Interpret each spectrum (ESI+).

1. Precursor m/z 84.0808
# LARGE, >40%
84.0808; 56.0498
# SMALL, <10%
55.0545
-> The ion is C5H10N+. RT 6.0 min.

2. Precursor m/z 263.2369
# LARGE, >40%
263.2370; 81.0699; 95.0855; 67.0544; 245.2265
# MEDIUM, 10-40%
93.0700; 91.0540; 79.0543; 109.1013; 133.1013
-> [M+H-H2O]+ of FA 18:2, C18H32O2; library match, given at the level the spectrum supports. Compound class: fatty acid. RT 6.0 min.

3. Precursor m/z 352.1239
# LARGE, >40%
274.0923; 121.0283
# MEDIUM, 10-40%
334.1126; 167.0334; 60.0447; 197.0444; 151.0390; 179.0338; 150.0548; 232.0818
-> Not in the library, but it fragments like Aceneuramic acid (CC(=O)NC(C(O)CC(=O)C(=O)O)C(O)C(O)C(O)CO) offset by +42.0106 = +C2H2O. Formula C13H21NO10, [M+H]+. The link is tentative. RT 6.0 min.

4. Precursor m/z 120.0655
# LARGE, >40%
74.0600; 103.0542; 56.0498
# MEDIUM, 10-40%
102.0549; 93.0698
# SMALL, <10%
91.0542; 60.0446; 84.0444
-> C4H10NO3+; most likely C4H9NO3 as [M+H]+. No structure assigned. Class: Carboxylic acids and derivatives. RT 6.1 min.
Structure candidates for C4H9NO3 [M+H]+, most likely first: threonine, CC(O)C(N)C(=O)O (30%) | O=C(O)CNCCO (7%) | none of these (63%)

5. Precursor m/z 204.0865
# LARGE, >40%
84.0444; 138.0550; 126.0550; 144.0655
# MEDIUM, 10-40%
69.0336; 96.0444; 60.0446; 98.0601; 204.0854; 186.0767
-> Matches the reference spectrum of N-acetylglucosamine. Formula C8H15NO6, ion [M+H-H2O]+, structure CC(=O)NC1C(O)OC(CO)C(O)C1O. The spectrum does not separate it from N-Acetyl-D-Mannosamine (CC(=O)NC(C=O)C(O)C(O)C(O)CO). (Organic oxygen compounds / Organooxygen compounds). RT 6.1 min.

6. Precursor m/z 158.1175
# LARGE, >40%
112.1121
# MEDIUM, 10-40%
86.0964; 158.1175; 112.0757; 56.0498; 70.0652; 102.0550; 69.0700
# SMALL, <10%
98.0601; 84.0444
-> C8H16NO2+; most likely C8H15NO2 as [M+H]+. No structure assigned. RT 6.1 min.
Structure candidates for C8H15NO2 [M+H]+, most likely first: 2-(ethenylamino)-4-methylpentanoic acid, C=CNC(CC(C)C)C(=O)O (13%) | 2-methyl-4-(2-methylpropyl)-1,3-oxazolidin-5-one, CC(C)CC1NC(C)OC1=O (4%) | none of these (83%)

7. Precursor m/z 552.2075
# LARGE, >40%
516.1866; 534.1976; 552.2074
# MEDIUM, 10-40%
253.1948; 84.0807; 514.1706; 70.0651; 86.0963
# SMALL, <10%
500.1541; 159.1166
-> The ion is best explained as C26H34NO12+. RT 6.1 min.

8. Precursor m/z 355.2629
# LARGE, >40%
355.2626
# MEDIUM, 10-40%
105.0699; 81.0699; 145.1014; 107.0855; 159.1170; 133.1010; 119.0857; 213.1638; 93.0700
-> The ion is C24H35O2+. Class: Steroids and steroid derivatives. RT 6.1 min.
Structure candidates for C24H38O4 [M+H-2H2O]+, most likely first: Apocholic acid, CC(CCC(=O)O)C1CCC2=C3CCC4CC(O)CCC4(C)C3CC(O)C21C (33%) | CC(CCC(=O)O)C1CCC2C3C(O)CC4CCC=CC4(C)C3CC(O)C12C (11%) | none of these (56%)

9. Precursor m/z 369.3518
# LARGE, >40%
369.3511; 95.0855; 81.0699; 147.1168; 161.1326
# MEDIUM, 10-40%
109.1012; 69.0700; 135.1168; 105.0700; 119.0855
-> The ion is C27H45+. Class: Steroids and steroid derivatives. RT 6.1 min.

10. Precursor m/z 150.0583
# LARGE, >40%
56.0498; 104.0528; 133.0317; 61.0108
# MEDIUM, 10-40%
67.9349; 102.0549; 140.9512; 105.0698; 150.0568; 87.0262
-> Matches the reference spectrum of Methionine. Formula C5H11NO2S, ion [M+H]+, structure CSCCC(N)C(=O)O. Compound class: Organic acids and derivatives / Carboxylic acids and derivatives. RT 6.2 min.

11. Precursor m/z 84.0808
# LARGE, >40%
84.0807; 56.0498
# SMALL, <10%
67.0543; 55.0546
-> The ion is C5H10N+. RT 6.2 min.

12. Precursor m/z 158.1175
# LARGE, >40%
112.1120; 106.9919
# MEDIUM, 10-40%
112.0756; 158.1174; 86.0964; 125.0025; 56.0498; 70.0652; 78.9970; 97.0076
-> The ion is C8H16NO2+. RT 6.3 min.

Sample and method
Organism or sample type: Mus musculus
Acquired on: Q Exactive
Run details: setting: ileum; health: Chagas disease; time: 89 days post infection; method: C8 reverse phase, positive mode, Q Exactive ddMS2; treatment: Trypanosoma cruzi infection; material: small intestine tissue; distance from anus: 10 cm
Dataset: Mice GIMap Small-Intestine Positive
